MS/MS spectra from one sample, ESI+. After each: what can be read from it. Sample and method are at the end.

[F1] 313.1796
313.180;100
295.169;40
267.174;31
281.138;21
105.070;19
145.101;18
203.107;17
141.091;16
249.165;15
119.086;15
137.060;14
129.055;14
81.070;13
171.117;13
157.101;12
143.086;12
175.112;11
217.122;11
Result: Fragments: 295.169 C20H23O2+, 267.174 C19H23O+, 105.070 C8H9+. Composition C20H25O3+; not identified further. It comes off at 502 s.

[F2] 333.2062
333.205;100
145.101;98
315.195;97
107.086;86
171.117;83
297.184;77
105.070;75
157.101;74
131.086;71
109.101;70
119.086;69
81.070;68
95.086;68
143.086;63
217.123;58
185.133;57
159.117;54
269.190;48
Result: Fragment formulas: 315.195 C20H27O3+, 107.086 C8H11+. Composition C20H29O4+; not identified further. It comes off at 503 s.

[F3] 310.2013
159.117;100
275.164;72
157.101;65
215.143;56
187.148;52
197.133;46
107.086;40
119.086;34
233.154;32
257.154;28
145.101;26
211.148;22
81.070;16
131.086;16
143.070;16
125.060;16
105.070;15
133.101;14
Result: C17H28NO4+; most likely C17H24O4 as [M+NH4]+. No structure assigned. It comes off at 504 s.

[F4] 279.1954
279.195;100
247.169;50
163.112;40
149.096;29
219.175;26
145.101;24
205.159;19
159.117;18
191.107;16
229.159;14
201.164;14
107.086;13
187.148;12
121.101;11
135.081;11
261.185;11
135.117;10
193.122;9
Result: Composition C17H27O3+; not identified further. It comes off at 509 s.

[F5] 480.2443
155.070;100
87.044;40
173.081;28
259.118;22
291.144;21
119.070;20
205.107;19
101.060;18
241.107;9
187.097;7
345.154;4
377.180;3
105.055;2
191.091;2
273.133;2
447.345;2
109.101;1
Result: Main product ions: 259.118 C12H19O6+, 173.081 C8H13O4+, 155.070 C8H11O3+, 87.044 C4H7O2+. C21H38NO11+; most likely C21H34O11 as [M+NH4]+. No structure assigned. Class: Carboxylic acids and derivatives. It comes off at 511 s.
Chance of each structure for C21H34O11 [M+NH4]+: COC(=O)CC(C)OC(=O)CC(C)OC(=O)CC(C)OC(=O)CC(C)OC(=O)CC(C)O (in silico): 0.18 | something else: 0.82

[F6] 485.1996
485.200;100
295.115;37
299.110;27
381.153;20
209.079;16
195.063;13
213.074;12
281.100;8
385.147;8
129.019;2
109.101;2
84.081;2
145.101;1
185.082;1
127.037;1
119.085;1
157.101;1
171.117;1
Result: Peaks explained: 381.153 C17H26NaO8+, 299.110 C12H20NaO7+, 295.115 C13H20NaO6+, 213.074 C8H14NaO5+, 209.079 C9H14NaO4+, 195.063 C8H12NaO4+. C21H34NaO11+; most likely C21H34O11 as [M+Na]+. No structure assigned. Class: Carboxylic acids and derivatives. It comes off at 511 s.
Chance of each structure for C21H34O11 [M+Na]+: COC(=O)CC(C)OC(=O)CC(C)OC(=O)CC(C)OC(=O)CC(C)OC(=O)CC(C)O (in silico): 0.23 | something else: 0.77

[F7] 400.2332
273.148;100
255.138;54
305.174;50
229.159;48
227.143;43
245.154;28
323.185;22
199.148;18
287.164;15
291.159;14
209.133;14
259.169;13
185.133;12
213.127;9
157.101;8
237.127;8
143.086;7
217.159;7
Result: Assigned ions: 323.185 C18H27O5+, 305.174 C18H25O4+, 273.148 C17H21O3+, 255.138 C17H19O2+. C20H34NO7+; most likely C20H30O7 as [M+NH4]+. No structure assigned. It comes off at 515 s.

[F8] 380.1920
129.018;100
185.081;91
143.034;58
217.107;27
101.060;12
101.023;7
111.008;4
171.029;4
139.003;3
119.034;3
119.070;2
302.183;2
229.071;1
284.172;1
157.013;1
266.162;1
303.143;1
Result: C16H30NO9+; most likely C16H26O9 as [M+NH4]+. No structure assigned. Class: Carboxylic acids and derivatives. It comes off at 515 s.

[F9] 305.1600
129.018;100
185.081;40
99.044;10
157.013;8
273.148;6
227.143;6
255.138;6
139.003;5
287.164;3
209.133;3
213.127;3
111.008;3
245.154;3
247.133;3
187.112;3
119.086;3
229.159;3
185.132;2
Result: Fragment formulas: 185.081 C9H13O4+, 157.013 C6H5O5+, 129.018 C5H5O4+, 99.044 C5H7O2+. C14H25O7+; most likely C14H24O7 as [M+H]+. No structure assigned. Class: Carboxylic acids and derivatives. It comes off at 519 s.

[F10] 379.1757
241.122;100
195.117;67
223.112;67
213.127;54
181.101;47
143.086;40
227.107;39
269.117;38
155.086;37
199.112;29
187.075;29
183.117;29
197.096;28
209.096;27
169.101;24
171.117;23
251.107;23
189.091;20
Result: Assigned ions: 241.122 C16H17O2+, 227.107 C15H15O2+, 213.127 C15H17O+, 195.117 C15H15+, 181.101 C14H13+, 143.086 C11H11+. C20H27O7+; most likely C20H26O7 as [M+H]+. No structure assigned. It comes off at 519 s.
Chance of each structure for C20H26O7 [M+H]+: COC(=O)CC1OC(=O)C=C2C3(C)CCCC(C)(C(C)=O)C3C(O)C3OC213: 0.16 | something else: 0.84

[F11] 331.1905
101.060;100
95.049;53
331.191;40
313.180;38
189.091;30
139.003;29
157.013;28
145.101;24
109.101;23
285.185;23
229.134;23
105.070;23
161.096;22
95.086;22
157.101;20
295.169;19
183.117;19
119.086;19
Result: Main product ions: 313.180 C20H25O3+, 101.060 C5H9O2+, 95.049 C6H7O+. Composition C20H27O4+; not identified further. It comes off at 520 s.

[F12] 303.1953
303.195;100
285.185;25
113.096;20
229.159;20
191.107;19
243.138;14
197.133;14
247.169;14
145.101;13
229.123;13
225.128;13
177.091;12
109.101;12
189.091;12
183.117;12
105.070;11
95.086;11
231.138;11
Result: Composition C19H27O3+; not identified further. It comes off at 524 s.

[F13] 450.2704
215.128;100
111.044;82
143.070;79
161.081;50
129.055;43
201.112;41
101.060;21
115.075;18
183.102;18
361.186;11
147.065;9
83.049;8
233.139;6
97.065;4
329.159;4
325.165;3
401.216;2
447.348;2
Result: Peaks explained: 215.128 C11H19O4+, 161.081 C7H13O4+, 143.070 C7H11O3+, 111.044 C6H7O2+. C21H40NO9+; most likely C21H36O9 as [M+NH4]+. No structure assigned. It comes off at 525 s.

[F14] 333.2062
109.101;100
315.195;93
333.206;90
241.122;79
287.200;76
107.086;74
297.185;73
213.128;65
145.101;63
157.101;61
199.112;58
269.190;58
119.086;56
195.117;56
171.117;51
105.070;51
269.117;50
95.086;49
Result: Composition C20H29O4+; not identified further. It comes off at 526 s.

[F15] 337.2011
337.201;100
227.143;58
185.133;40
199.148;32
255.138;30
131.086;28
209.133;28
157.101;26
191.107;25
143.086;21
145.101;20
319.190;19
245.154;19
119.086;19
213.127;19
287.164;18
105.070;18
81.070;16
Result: Composition C19H29O5+; not identified further. It comes off at 530 s.

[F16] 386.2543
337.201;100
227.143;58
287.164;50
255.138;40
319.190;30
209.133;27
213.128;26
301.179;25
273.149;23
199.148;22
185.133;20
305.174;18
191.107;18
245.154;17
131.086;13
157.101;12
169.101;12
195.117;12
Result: Fragment formulas: 337.201 C19H29O5+, 319.190 C19H27O4+, 287.164 C18H23O3+, 255.138 C17H19O2+. C20H36NO6+; most likely C20H32O6 as [M+NH4]+. No structure assigned. It comes off at 531 s.

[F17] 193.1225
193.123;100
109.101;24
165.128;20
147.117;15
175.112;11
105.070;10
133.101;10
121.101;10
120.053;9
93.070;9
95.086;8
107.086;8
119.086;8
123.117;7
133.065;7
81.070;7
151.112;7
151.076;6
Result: Assigned ions: 175.112 C12H15O+, 165.128 C11H17O+, 147.117 C11H15+, 109.101 C8H13+. Composition C12H17O2+; not identified further. It comes off at 534 s.

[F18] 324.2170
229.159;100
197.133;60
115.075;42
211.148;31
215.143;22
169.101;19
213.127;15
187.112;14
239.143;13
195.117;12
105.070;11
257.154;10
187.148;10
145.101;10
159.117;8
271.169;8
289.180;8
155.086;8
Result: Composition C18H30NO4+; not identified further. It comes off at 535 s.

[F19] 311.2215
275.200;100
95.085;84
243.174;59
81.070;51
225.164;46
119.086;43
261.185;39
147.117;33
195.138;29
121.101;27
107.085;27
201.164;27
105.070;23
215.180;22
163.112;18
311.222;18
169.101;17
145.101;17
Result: Assigned ions: 275.200 C18H27O2+, 243.174 C17H23O+, 95.085 C7H11+, 81.070 C6H9+. Composition C18H31O4+; not identified further. It comes off at 537 s.

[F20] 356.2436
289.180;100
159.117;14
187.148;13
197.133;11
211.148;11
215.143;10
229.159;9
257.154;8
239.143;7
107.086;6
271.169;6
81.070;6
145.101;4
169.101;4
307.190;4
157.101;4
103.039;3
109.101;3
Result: Assigned ions: 289.180 C18H25O3+, 211.148 C16H19+, 187.148 C14H19+, 159.117 C12H15+. C19H34NO5+; most likely C19H30O5 as [M+NH4]+. No structure assigned. It comes off at 538 s.

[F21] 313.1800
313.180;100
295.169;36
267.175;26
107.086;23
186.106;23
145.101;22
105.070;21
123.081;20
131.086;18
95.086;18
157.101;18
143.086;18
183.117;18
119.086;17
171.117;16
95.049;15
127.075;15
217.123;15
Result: Assigned ions: 295.169 C20H23O2+, 267.175 C19H23O+, 107.086 C8H11+. Composition C20H25O3+; not identified further. It comes off at 545 s.

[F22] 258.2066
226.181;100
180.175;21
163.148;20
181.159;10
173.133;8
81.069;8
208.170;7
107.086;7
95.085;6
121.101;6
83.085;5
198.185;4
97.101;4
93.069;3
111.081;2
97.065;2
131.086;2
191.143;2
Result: Fragment formulas: 226.181 C13H24NO2+, 181.159 C12H21O+, 180.175 C12H22N+, 163.148 C12H19+. C14H28NO3+; most likely C14H27NO3 as [M+H]+. No structure assigned. Class: Fatty Acyls. It comes off at 546 s.
Chance of each structure for C14H27NO3 [M+H]+: COC(=O)CCCCCCCCCCCC(N)=O (in silico): 0.09 | 14-amino-14-oxotetradecanoic acid, NC(=O)CCCCCCCCCCCCC(=O)O (in silico): 0.03 | something else: 0.88

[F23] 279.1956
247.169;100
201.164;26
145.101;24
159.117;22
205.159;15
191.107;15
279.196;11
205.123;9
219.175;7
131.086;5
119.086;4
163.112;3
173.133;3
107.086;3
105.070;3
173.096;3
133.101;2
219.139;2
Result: Fragment formulas: 247.169 C16H23O2+, 201.164 C15H21+. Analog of Methyl jasmonate (CCC=CCC1C(=O)CCC1CC(=O)OC); mass difference +54.0470, +C4H6. Formula C17H26O3, [M+H]+. The link is tentative. It comes off at 549 s.

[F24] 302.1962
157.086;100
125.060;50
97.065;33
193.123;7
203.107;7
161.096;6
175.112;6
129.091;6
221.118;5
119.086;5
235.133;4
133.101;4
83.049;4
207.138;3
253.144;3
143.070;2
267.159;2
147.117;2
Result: Composition C15H28NO5+; not identified further. It comes off at 550 s.

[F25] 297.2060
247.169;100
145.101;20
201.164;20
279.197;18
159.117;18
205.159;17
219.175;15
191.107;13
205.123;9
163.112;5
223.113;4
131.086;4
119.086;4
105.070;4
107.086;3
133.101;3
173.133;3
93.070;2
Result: C17H29O4+; most likely C17H28O4 as [M+H]+. No structure assigned. It comes off at 550 s.

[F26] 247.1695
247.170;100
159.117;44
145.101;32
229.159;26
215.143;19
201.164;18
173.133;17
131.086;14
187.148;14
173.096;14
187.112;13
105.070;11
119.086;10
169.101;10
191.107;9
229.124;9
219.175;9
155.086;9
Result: Composition C16H23O2+; not identified further. Possibly an in-source product of F23. It comes off at 550 s.

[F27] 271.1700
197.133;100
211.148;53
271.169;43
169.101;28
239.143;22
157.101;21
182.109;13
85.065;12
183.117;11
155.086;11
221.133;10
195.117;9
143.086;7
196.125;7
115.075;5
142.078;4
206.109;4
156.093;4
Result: Fragments: 239.143 C17H19O+, 211.148 C16H19+, 197.133 C15H17+, 169.101 C13H13+. Composition C18H23O2+; not identified further. It comes off at 552 s.

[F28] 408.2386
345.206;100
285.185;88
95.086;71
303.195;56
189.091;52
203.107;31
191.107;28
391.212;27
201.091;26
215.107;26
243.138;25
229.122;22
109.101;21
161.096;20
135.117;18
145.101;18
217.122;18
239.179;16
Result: C22H34NO6+; most likely C22H30O6 as [M+NH4]+. No structure assigned. It comes off at 557 s.

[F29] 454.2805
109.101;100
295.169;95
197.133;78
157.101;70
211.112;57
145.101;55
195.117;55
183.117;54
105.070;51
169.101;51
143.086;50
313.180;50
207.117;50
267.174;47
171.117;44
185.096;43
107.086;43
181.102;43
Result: Tentative composition C24H40NO7+. It comes off at 557 s.

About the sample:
Source given for the study: environmental samples
MS platform: Q Exactive
Setting: coral reef, Moorea
Material: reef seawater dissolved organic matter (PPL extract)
Extract: solid-phase extraction (PPL)
Title: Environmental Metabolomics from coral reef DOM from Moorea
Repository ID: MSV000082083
